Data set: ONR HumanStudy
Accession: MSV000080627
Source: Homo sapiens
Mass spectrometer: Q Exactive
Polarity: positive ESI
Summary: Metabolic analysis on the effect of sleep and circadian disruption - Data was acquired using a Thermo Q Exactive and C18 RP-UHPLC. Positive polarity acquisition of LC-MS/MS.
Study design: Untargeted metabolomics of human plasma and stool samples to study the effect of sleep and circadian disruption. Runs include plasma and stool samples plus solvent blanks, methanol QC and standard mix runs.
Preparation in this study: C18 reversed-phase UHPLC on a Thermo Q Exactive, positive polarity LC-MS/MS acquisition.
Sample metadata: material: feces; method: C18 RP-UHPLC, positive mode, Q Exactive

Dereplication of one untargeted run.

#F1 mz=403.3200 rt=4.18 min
strong (>30%): 95.085 [C7H11+] 107.085 [C8H11+] 129.091 [C7H13O2+] 145.101 [C11H13+] 385.309 [C26H41O2+ (H2O lost)] 386.313
medium (5-30%): 81.070 [C6H9+] 83.086 [C6H11+] 93.070 [C7H9+] 109.101 [C8H13+] 121.101 [C9H13+] 133.101 [C10H13+] 159.117 [C12H15+] 253.195
Result: Composition C26H43O3+; not identified further. Likely class: Steroids and steroid derivatives.

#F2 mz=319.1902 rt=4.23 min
strong (>30%): 165.091 [C10H13O2+] 189.115
medium (5-30%): 95.085 [C7H11+] 97.101 [C7H13+] 107.085 [C8H11+] 125.096 149.096 [C10H13O+] 166.095 171.102 [C9H15O3+] 189.094 203.107 [C13H15O2+] 283.168 [C19H23O2+ (2 H2O lost)] 301.179 [C19H25O3+ (H2O lost)] 319.194
Result: Composition C19H27O4+; not identified further.

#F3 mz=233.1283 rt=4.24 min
strong (>30%): 233.128 [C13H17N2O2+ precursor]
medium (5-30%): 191.118 [C11H15N2O+ (C2H2O lost)] 192.104
weak (<5%): 81.070 [C6H9+] 121.101 [C9H13+] 122.105 140.115 150.093 163.086 [C9H11N2O+ (C4H6O lost)] 164.109 174.091 [C11H12NO+ (C2H5NO lost)] 190.110 [C11H14N2O+•] 192.124 215.121
Result: Composition C13H17N2O2+; not identified further.

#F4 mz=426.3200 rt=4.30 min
strong (>30%): 81.070 [C6H9+] 93.071 [C7H9+] 95.085 [C7H11+] 99.044 [C5H7O2+] 107.086 [C8H11+] 109.101 [C8H13+] 123.080 125.096 355.263 [C24H35O2+ (H9NO3 lost)] 373.274 [C24H37O3+ (2 H2O + NH3 lost)]
medium (5-30%): 59.050 [C3H7O+] 109.066 133.101 [C10H13+] 301.154
Result: Composition C24H44NO5+; not identified further.

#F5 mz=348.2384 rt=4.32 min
strong (>30%): 125.096 189.112 [C9H17O4+]
medium (5-30%): 55.055 [C4H7+] 81.070 [C6H9+] 83.086 [C6H11+] 95.085 [C7H11+] 97.101 [C7H13+] 107.085 [C8H11+] 135.081 [C9H11O+] 143.107 [C8H15O2+] 153.091 [C9H13O2+] 171.102 [C9H15O3+] 190.115 313.201 [C17H29O5+ (H2O + NH3 lost)]
Result: C17H34NO6+; most likely C17H30O6 as [M+NH4]+. No structure assigned.

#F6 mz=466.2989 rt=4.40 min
strong (>30%): 126.022 [C2H8NO3S+] 466.299 [C26H44NO4S+ precursor]
medium (5-30%): 81.070 [C6H9+] 95.085 [C7H11+] 107.085 [C8H11+] 109.101 [C8H13+] 121.101 [C9H13+] 135.117 [C10H15+] 149.132 [C11H17+] 163.148 [C12H19+] 177.127 [C12H17O+] 208.064 [C7H14NO4S+] 323.273 [C24H35+] 341.283 [C24H37O+]
Result: C26H45NO5S, seen as [M+H-H2O]+. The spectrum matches Taurolithocholic acid, CC(CCC(=O)NCCS(=O)(=O)O)C1CCC2C3CCC4CC(O)CCC4(C)C3CCC12C (MSI level 2). Class: Steroids and steroid derivatives.

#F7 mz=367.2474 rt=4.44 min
strong (>30%): 367.246 [C21H35O5+ precursor]
medium (5-30%): 67.055 [C5H7+] 81.070 [C6H9+] 93.070 [C7H9+] 95.085 [C7H11+] 99.044 [C5H7O2+] 107.085 [C8H11+] 109.101 [C8H13+] 121.101 [C9H13+] 123.080 125.096 133.101 [C10H13+] 135.080 [C9H11O+] 149.096 [C10H13O+]
Result: Composition C21H35O5+; not identified further.

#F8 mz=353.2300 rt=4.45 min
strong (>30%): 353.229 [C20H33O5+ precursor]
medium (5-30%): 69.070 [C5H9+] 81.070 [C6H9+] 93.070 [C7H9+] 95.085 [C7H11+] 99.080 [C6H11O+] 107.085 [C8H11+] 109.065 [C7H9O+] 109.101 [C8H13+] 119.086 [C9H11+] 121.101 [C9H13+] 123.081 125.096 133.102 [C10H13+]
Result: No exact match. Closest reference: Sterebin A, CC(=O)C=CC1C(C)(O)C(O)C(O)C2C(C)(C)CCCC21C ([M+H]+ 311.2217), shifted by +42.0106 (+C2H2O). (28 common, 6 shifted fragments) Ion C20H33O5+, neutral C20H32O5. Treat the relationship as a lead only.

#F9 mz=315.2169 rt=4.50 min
strong (>30%): 67.054 [C5H7+] 69.070 [C5H9+] 81.070 [C6H9+] 93.070 [C7H9+] 95.085 [C7H11+] 109.101 [C8H13+] 113.096 [C7H13O+] 121.101 [C9H13+] 135.117 [C10H15+] 139.112 [C9H15O+] 173.118 [C9H17O3+] 251.200 [C16H27O2+ (CH2O2 + H2O lost)] 297.205 [C17H29O4+ (H2O lost)] 315.216 [C17H31O5+ precursor]
Result: Composition C17H31O5+; not identified further.

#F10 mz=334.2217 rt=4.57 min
strong (>30%): 125.096 189.112 [C9H17O4+]
medium (5-30%): 83.086 [C6H11+] 97.101 [C7H13+] 107.085 [C8H11+] 171.101 [C9H15O3+] 190.116
weak (<5%): 55.055 81.070 126.100 135.081 136.052 143.106 153.091
Result: C16H32NO6+; most likely C16H28O6 as [M+NH4]+. No structure assigned.
Structure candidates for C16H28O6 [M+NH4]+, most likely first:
  9-(hexanoyloxymethoxy)-9-oxononanoic acid, CCCCCC(=O)OCOC(=O)CCCCCCCC(=O)O, p=0.29
  something else, p=0.71

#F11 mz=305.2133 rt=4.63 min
strong (>30%): 287.203 [C16H31O2S+ (H2O lost)]
medium (5-30%): 55.055 [C4H7+] 57.070 [C4H9+] 61.011 [C2H5S+] 67.054 [C5H7+] 69.070 [C5H9+] 81.070 [C6H9+] 83.086 [C6H11+] 95.085 [C7H11+] 97.101 [C7H13+] 109.101 [C8H13+] 121.101 [C9H13+] 259.208 [C15H31OS+ (CH2O2 lost)] 288.206
Result: C16H33O3S+; most likely C16H32O3S as [M+H]+. No structure assigned.

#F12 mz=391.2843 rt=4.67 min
strong (>30%): 145.101 [C11H13+] 309.257 [C23H33+ (CH6O4 lost)] 310.260 355.263 [C24H35O2+ (2 H2O lost)]
medium (5-30%): 107.085 [C8H11+] 147.117 [C11H15+] 149.132 [C11H17+] 199.148 [C15H19+] 201.164 [C15H21+] 213.164 [C16H21+] 215.179 [C16H23+] 337.252 [C24H33O+ (3 H2O lost)] 356.266 373.273 [C24H37O3+ (H2O lost)]
Result: Neutral formula C24H38O4 ([M+H]+); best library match 12-Ketolithocholic acid, SMILES C(CC(C)C1CCC2C3CCC4CC(O)CCC4(C)C3CC(=O)C12C)C(=O)O. (Lipids and lipid-like molecules > Steroids and steroid derivatives)

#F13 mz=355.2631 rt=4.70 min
strong (>30%): 95.085 [C7H11+] 145.101 [C11H13+] 147.117 [C11H15+] 149.132 [C11H17+] 309.257 [C23H33+ (CH2O2 lost)] 355.263 [C24H35O2+ precursor]
medium (5-30%): 81.070 [C6H9+] 107.085 [C8H11+] 109.101 [C8H13+] 121.101 [C9H13+] 135.117 [C10H15+] 161.132 [C12H17+] 215.179 [C16H23+] 310.260
Result: Composition C24H35O2+; not identified further. Likely class: Steroids and steroid derivatives. Possibly formed in the source. Possibly an in-source product of F12.

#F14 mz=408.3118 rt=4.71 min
strong (>30%): 145.101 [C11H13+] 309.257 [C23H33+ (CH9NO4 lost)] 310.260 355.263 [C24H35O2+ (2 H2O + NH3 lost)] 373.274 [C24H37O3+ (H2O + NH3 lost)]
medium (5-30%): 95.085 [C7H11+] 107.086 [C8H11+] 109.101 [C8H13+] 147.117 [C11H15+] 149.132 [C11H17+] 337.252 [C24H33O+ (H9NO3 lost)] 356.266 374.277 391.285 [C24H39O4+ (NH3 lost)]
Result: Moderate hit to 12-Ketolithocholic acid, CC(CCC(=O)O)C1CCC2C3CCC4CC(O)CCC4(C)C3CC(=O)C12C; C24H38O4 as [M+NH4]+. The formula is firmer than the structure.

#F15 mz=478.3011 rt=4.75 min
strong (>30%): 97.101 [C7H13+] 125.096 189.112 [C9H17O4+] 217.143 [C11H21O4+] 227.128 [C12H19O4+] 245.138 [C12H21O5+] 273.169 [C14H25O5+] 443.264 [C23H39O8+ (H2O + NH3 lost)]
medium (5-30%): 107.085 [C8H11+] 135.080 [C9H11O+] 153.091 [C9H13O2+] 171.102 [C9H15O3+] 246.141 444.267
Result: C23H44NO9+; most likely C23H40O9 as [M+NH4]+. No structure assigned. Likely class: Glycerolipids.
Structure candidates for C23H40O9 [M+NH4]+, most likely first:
  CCOC(=O)CCCCCCCC(=O)OCC(O)COC(=O)CCCCCCCC(=O)O (in silico), p=0.08
  CCOC(=O)CCCCCCCC(=O)OCC(CO)OC(=O)CCCCCCCC(=O)O (in silico), p=0.06
  CCOC(=O)CCCCCCCC(=O)OC(CO)COC(=O)CCCCCCCC(=O)O (in silico), p=0.03
  something else, p=0.83

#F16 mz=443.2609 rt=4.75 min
strong (>30%): 97.101 [C7H13+] 107.085 [C8H11+] 125.096 216.105 443.265 [C23H39O8+ precursor]
medium (5-30%): 55.055 [C4H7+] 81.070 [C6H9+] 83.086 [C6H11+] 99.044 [C5H7O2+] 135.081 [C9H11O+] 153.091 [C9H13O2+] 189.115 217.143 [C11H21O4+] 227.127 [C12H19O4+]
Result: Composition C23H39O8+; not identified further.

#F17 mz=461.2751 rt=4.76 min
strong (>30%): 97.101 [C7H13+] 107.085 [C8H11+] 125.096 189.112 [C9H17O4+] 217.143 [C11H21O4+] 227.127 [C12H19O4+] 245.138 [C12H21O5+]
medium (5-30%): 81.070 [C6H9+] 83.086 [C6H11+] 109.101 [C8H13+] 135.080 [C9H11O+] 153.091 [C9H13O2+] 273.169 [C14H25O5+] 443.264 [C23H39O8+ (H2O lost)]
Result: C23H41O9+; most likely C23H40O9 as [M+H]+. No structure assigned. Likely class: Glycerolipids.

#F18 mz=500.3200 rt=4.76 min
strong (>30%): 125.096 151.112 [C10H15O+] 167.107 [C10H15O2+] 183.102 [C10H15O3+] 195.102 [C11H15O3+] 277.179 [C17H25O3+] 295.189 [C17H27O4+]
medium (5-30%): 81.070 [C6H9+] 95.085 [C7H11+] 107.085 [C8H11+] 109.101 [C8H13+] 133.101 [C10H13+] 149.096 [C10H13O+] 153.091 [C9H13O2+]
Result: C26H46NO8+; most likely C26H42O8 as [M+NH4]+. No structure assigned.

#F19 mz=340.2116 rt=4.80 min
strong (>30%): 85.065 [C5H9O+] 125.096 221.117 [C13H17O3+] 259.169 [C17H23O2+ (CH7NO3 lost)] 287.164 [C18H23O3+ (2 H2O + NH3 lost)] 305.179 323.185 [C18H27O5+ (NH3 lost)]
medium (5-30%): 57.070 [C4H9+] 81.070 [C6H9+] 93.070 [C7H9+] 95.085 [C7H11+] 107.085 [C8H11+] 153.091 [C9H13O2+] 260.172
Result: C18H30NO5+; most likely C18H26O5 as [M+NH4]+. No structure assigned.

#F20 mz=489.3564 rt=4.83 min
strong (>30%): 81.070 [C6H9+] 85.028 [C4H5O2+] 93.070 [C7H9+] 95.086 [C7H11+] 98.984 107.085 [C8H11+] 109.101 [C8H13+] 119.086 [C9H11+] 125.096 133.103 147.117 [C11H15+] 149.096 [C10H13O+] 165.091 [C10H13O2+] 201.167
Result: Composition C30H49O5+; not identified further.

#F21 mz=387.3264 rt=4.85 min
strong (>30%): 59.050 [C3H7O+] 93.070 [C7H9+] 95.085 [C7H11+]
medium (5-30%): 81.070 [C6H9+] 97.101 [C7H13+] 107.085 [C8H11+] 109.101 [C8H13+] 111.080 [C7H11O+] 121.101 [C9H13+] 125.096 135.117 [C10H15+] 149.133 [C11H17+] 189.112 387.325 [C26H43O2+ precursor]
Result: Composition C26H43O2+; not identified further.

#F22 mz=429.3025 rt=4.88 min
strong (>30%): 81.070 [C6H9+] 83.086 [C6H11+] 93.070 [C7H9+] 95.085 [C7H11+] 97.101 [C7H13+] 99.044 [C5H7O2+] 107.085 [C8H11+] 109.101 [C8H13+] 119.086 [C9H11+] 121.101 [C9H13+] 125.096 133.101 [C10H13+] 135.117 [C10H15+] 147.117 [C11H15+]
Result: Composition C27H41O4+; not identified further.

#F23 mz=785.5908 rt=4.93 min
strong (>30%): 357.278 [C24H37O2+]
medium (5-30%): 81.070 [C6H9+] 135.117 [C10H15+] 147.117 [C11H15+] 161.132 [C12H17+] 195.138 [C12H19O2+] 215.179 [C16H23+] 221.153 [C14H21O2+] 321.257 [C24H33+] 339.268 [C24H35O+] 358.282
weak (<5%): 149.132 [C11H17+] 247.169 [C16H23O2+] 357.238
Result: Composition C48H81O8+; not identified further. Likely class: Steroids and steroid derivatives.
Structure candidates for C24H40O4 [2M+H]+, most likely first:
  Deoxycholic acid, CC(CCC(=O)O)C1CCC2C3CCC4CC(O)CCC4(C)C3CC(O)C12C, p=0.30
  ChenoDeoxyCholic acid, CC(CCC(=O)O)C1CCC2C3C(O)CC4CC(O)CCC4(C)C3CCC12C, p=0.13
  Hyodeoxycholic acid, CC(CCC(=O)O)C1CCC2C3CC(O)C4CC(O)CCC4(C)C3CCC12C, p=0.05
  CC(CCC(=O)O)C1CCC2C3CCC4CC(O)CCC4(C)C3C(O)CC12C, p=0.04
  1beta,3alpha-Dihydroxy-5beta-cholan-24-oic Acid, CC(CCC(=O)O)C1CCC2C3CCC4CC(O)CC(O)C4(C)C3CCC12C, p=0.03
  something else, p=0.45

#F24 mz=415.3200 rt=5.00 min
strong (>30%): 81.070 [C6H9+] 95.085 [C7H11+] 97.101 [C7H13+] 107.085 [C8H11+] 109.101 [C8H13+] 119.086 [C9H11+] 121.101 [C9H13+] 125.096 133.065 [C9H9O+] 135.117 [C10H15+] 137.133 [C10H17+] 145.061 255.210 [C19H27+] 397.310 [C27H41O2+ (H2O lost)]
Result: Composition C27H43O3+; not identified further. Likely class: Steroids and steroid derivatives.

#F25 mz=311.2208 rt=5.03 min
strong (>30%): 293.210 [C18H29O3+ (H2O lost)]
medium (5-30%): 67.054 [C5H7+] 69.070 [C5H9+] 71.086 [C5H11+] 81.070 [C6H9+] 93.070 [C7H9+] 95.085 [C7H11+] 97.101 [C7H13+] 99.080 [C6H11O+] 107.087 109.101 [C8H13+] 125.096 275.200 [C18H27O2+ (2 H2O lost)] 294.214
Result: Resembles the [M+H-H2O]+ spectrum of FA 18:1;O2 (m/z 297.2424); the precursor differs by +O -H2. 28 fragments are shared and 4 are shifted. That gives C18H31O4+. The scaffold is a hypothesis.

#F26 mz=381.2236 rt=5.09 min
strong (>30%): 381.223 [C19H34NaO6+ precursor]
medium (5-30%): 69.070 [C5H9+] 71.086 [C5H11+] 81.070 [C6H9+] 93.070 [C7H9+] 95.085 [C7H11+] 97.065 [C6H9O+] 99.080 [C6H11O+] 107.085 [C8H11+] 109.101 [C8H13+] 119.086 [C9H11+] 121.101 [C9H13+] 125.096 133.101 [C10H13+]
Result: Level 4: C19H34O6 | [M+Na]+.

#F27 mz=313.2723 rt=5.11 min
strong (>30%): 57.070 [C4H9+] 67.054 [C5H7+] 69.070 [C5H9+] 71.086 [C5H11+] 81.070 [C6H9+] 83.086 [C6H11+] 93.070 [C7H9+] 95.085 [C7H11+] 97.101 [C7H13+] 109.101 [C8H13+] 121.101 [C9H13+] 149.060 277.215 313.272 [C19H37O3+ precursor]
Result: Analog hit: FA 18:1 | [M+H]+ | delta +30.0106 | +CH2O. 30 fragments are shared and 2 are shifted. That gives C19H36O3 ([M+H]+). The link is tentative.

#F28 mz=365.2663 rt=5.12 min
strong (>30%): 67.055 [C5H7+] 71.086 [C5H11+] 81.070 [C6H9+] 93.070 [C7H9+] 95.049 [C6H7O+] 95.085 [C7H11+] 99.080 [C6H11O+] 107.085 [C8H11+] 109.101 [C8H13+] 121.101 [C9H13+] 125.096 133.101 [C10H13+] 193.122 [C12H17O2+] 225.110
Result: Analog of FA 18:3;O; mass difference +70.0419, +C4H6O. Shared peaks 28, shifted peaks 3. Ion C22H37O4+, neutral C22H36O4. The formula is firmer than the structure.

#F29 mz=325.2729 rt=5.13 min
strong (>30%): 67.055 [C5H7+] 69.070 [C5H9+] 71.086 [C5H11+] 81.070 [C6H9+] 83.086 [C6H11+] 93.070 [C7H9+] 95.085 [C7H11+] 97.101 [C7H13+] 107.085 [C8H11+] 109.101 [C8H13+] 121.101 [C9H13+] 135.117 [C10H15+] 289.252 [C20H33O+ (2 H2O lost)] 307.268
Result: Composition C20H37O3+; not identified further.

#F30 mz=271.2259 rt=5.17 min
strong (>30%): 57.070 [C4H9+] 69.070 [C5H9+] 71.086 [C5H11+] 81.070 [C6H9+] 83.086 [C6H11+] 85.101 [C6H13+] 95.085 [C7H11+] 97.101 [C7H13+] 99.080 [C6H11O+] 109.101 [C8H13+] 113.096 [C7H13O+] 123.117 [C9H15+] 217.195 [C16H25+ (3 H2O lost)] 271.226 [C16H31O3+ precursor]
Result: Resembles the [M+H-H2O]+ spectrum of FA 18:1;O2 (m/z 297.2424); the precursor differs by -C2H2. 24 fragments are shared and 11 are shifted. That gives C16H31O3+. Treat the relationship as a lead only.

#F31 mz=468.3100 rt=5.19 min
strong (>30%): 327.289 [C20H39O3+]
medium (5-30%): 57.070 [C4H9+] 62.060 [C2H8NO+] 67.055 [C5H7+] 71.086 [C5H11+] 81.070 [C6H9+] 83.086 [C6H11+] 95.085 [C7H11+] 97.101 [C7H13+] 107.085 [C8H11+] 109.101 [C8H13+] 125.096 296.294 [C19H38NO+] 328.292
Result: Level 3: LPE 17:0 | C22H46NO7P | [M+H]+. The spectrum gives chain length, not branching or attachment site.

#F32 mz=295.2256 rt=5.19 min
strong (>30%): 71.086 [C5H11+] 81.070 [C6H9+] 93.070 [C7H9+] 95.085 [C7H11+] 99.080 [C6H11O+] 107.085 [C8H11+] 121.101 [C9H13+] 135.117 [C10H15+] 179.143 [C12H19O+] 277.215 [C18H29O2+ (H2O lost)]
medium (5-30%): 67.054 [C5H7+] 79.054 [C6H7+] 109.101 [C8H13+] 151.112 [C10H15O+]
Result: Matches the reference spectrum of FA 18:3;O: C18H30O3, ion [M+H]+. Class: fatty acid.

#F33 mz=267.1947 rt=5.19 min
strong (>30%): 57.070 [C4H9+] 69.070 [C5H9+] 71.086 [C5H11+] 73.029 [C3H5O2+] 81.070 [C6H9+] 83.086 [C6H11+] 95.085 [C7H11+] 98.984 107.085 [C8H11+] 109.101 [C8H13+] 121.103 141.091 [C8H13O2+] 167.107 [C10H15O2+] 267.195 [C16H27O3+ precursor]
Result: Composition C16H27O3+; not identified further.
